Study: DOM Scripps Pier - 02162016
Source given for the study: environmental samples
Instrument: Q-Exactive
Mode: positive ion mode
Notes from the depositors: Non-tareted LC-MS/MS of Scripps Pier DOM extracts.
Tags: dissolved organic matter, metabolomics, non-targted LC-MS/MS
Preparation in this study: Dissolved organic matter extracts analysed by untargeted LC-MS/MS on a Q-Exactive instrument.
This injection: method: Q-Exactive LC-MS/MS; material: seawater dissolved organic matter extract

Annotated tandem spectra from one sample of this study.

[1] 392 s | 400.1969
119.0857[13](C9H11+) 123.0807[14](C8H11O+) 125.0598[22](C7H9O2+) 135.0806[15](C9H11O+) 163.1118[22](C11H15O+) 173.1325[14](C13H17+)
181.1225[100](C11H17O2+) 203.1072[15](C13H15O2+) 217.1226[16](C14H17O2+) 231.1378[19](C15H19O2+) 245.1178[22] 259.1333[20](C16H19O3+)
273.1135[23](C16H17O4+) 273.1484[18](C17H21O3+) 277.1444[19](C16H21O4+) 283.1683[15] 287.1278[21](C17H19O4+) 291.1232[15](C16H19O5+)
291.1591[18](C17H23O4+) 301.1436[26](C18H21O4+ (CH9NO4 lost)) 305.1387[36](C17H21O5+ (C2H9NO3 lost)) 315.1225[13](C18H19O5+ (CH11NO3 lost)) 319.1544[40](C18H23O5+ (CH7NO3 lost)) 319.1906[16]
323.1493[33](C17H23O6+ (C2H7NO2 lost)) 329.1382[18](C19H21O5+ (H9NO3 lost)) 329.1748[23] 333.1336[37](C18H21O6+ (CH9NO2 lost)) 337.1649[36](C18H25O6+ (CH5NO2 lost)) 347.1487[44](C19H23O6+ (2 H2O + NH3 lost))
347.1867[39] 351.1444[49](C18H23O7+ (CH7NO lost)) 359.1483[18] 365.1599[85](C19H25O7+ (H2O + NH3 lost)) 365.1978[26] 383.1713[40](C19H27O8+ (NH3 lost))
Result: Ion C19H30NO8+, likely [M+NH4]+ of C19H26O8; structure open.

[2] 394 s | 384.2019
107.0856[17](C8H11+) 145.1012[19](C11H13+) 157.1014[16](C12H13+) 161.0970[16](C11H13O+) 205.1230[16](C13H17O2+) 217.1226[16](C14H17O2+)
219.1018[17](C13H15O3+) 229.1232[20] 243.1386[32](C16H19O2+) 257.1180[16](C16H17O3+) 257.1534[22](C17H21O2+) 261.1130[22]
261.1485[16](C16H21O3+) 271.1334[23](C17H19O3+) 275.1278[21](C16H19O4+) 275.1638[17](C17H23O3+) 285.1481[33](C18H21O3+ (CH9NO4 lost)) 289.1061[22]
289.1434[25](C17H21O4+ (C2H9NO3 lost)) 293.1379[16](C16H21O5+ (C3H9NO2 lost)) 303.1223[18](C17H19O5+ (C2H11NO2 lost)) 303.1588[67](C18H23O4+ (CH7NO3 lost)) 307.1551[23](C17H23O5+ (C2H7NO2 lost)) 313.1431[18](C19H21O4+ (H9NO3 lost))
317.1389[28](C18H21O5+ (CH9NO2 lost)) 321.1324[22] 321.1698[43](C18H25O5+ (CH5NO2 lost)) 331.1536[56](C19H23O5+ (2 H2O + NH3 lost)) 331.1917[22] 335.1125[24]
335.1494[24](C18H23O6+ (CH7NO lost)) 349.1281[42] 349.1654[100](C19H25O6+ (H2O + NH3 lost)) 349.2022[24] 367.1343[34] 367.1783[72]
Result: Ion C19H30NO7+, likely [M+NH4]+ of C19H26O7; structure open.

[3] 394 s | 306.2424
81.0702[6](C6H9+) 83.0857[2](C6H11+) 84.0447[2](C4H6NO+) 88.0394[1](C3H6NO2+) 93.0701[3](C7H9+) 95.0857[11](C7H11+)
97.1014[1](C7H13+) 98.0965[1](C6H12N+) 100.0396[2](C4H6NO2+) 102.0552[6](C4H8NO2+) 107.0858[6](C8H11+) 109.1014[9](C8H13+)
119.0858[2](C9H11+) 121.1014[4](C9H13+) 123.1170[6](C9H15+) 133.1010[1](C10H13+) 135.1171[4](C10H15+) 137.1330[1](C10H17+)
147.1173[1](C11H15+) 149.1329[2](C11H17+) 163.1486[12](C12H19+) 170.1180[6](C9H16NO2+) 181.1591[3](C12H21O+) 184.1344[1](C10H18NO2+)
246.1153[1] 246.2217[4](C17H28N+ (C2H4O2 lost)) 257.1016[1] 260.1346[1] 262.2527[2](C18H32N+ (CO2 lost)) 264.2325[5](C17H30NO+ (C2H2O lost))
274.1075[2] 288.1263[1] 288.1631[2] 288.2313[1] 289.1421[1] 306.2426[100](precursor)
Result: Ion formula probably C19H32NO2+.

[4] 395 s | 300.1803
85.0287[4] 95.0857[6](C7H11+) 97.0650[10](C6H9O+) 107.0857[7](C8H11+) 111.0806[4] 113.0599[6](C6H9O2+)
113.0963[21](C7H13O+) 123.0807[5](C8H11O+) 125.0963[4](C8H13O+) 129.0549[3] 137.0965[4] 153.0911[4](C9H13O2+)
155.1070[87](C9H15O2+) 163.1119[3] 165.0913[4] 177.1278[4] 179.1068[3] 181.0862[17](C10H13O3+)
181.1222[7](C11H17O2+) 205.1228[6](C13H17O2+ (C2H9NO3 lost)) 207.1017[8](C12H15O3+ (C3H11NO2 lost)) 223.1334[33](C13H19O3+ (C2H7NO2 lost)) 225.1127[23](C12H17O4+ (C3H9NO lost)) 247.1331[7](C15H19O3+ (2 H2O + NH3 lost))
265.1436[39](C15H21O4+ (H2O + NH3 lost)) 283.1540[100](C15H23O5+ (NH3 lost))
Result: Ion C15H26NO5+, likely [M+NH4]+ of C15H22O5; structure open.

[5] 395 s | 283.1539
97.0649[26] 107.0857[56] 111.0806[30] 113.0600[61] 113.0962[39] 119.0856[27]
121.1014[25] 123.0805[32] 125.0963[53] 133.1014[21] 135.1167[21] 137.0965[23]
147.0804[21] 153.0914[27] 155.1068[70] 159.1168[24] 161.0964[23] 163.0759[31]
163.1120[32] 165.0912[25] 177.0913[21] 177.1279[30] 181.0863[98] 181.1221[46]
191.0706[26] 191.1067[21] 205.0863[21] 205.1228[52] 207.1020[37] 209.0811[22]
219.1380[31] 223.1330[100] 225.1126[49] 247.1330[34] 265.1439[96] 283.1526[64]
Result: No confident match or formula.
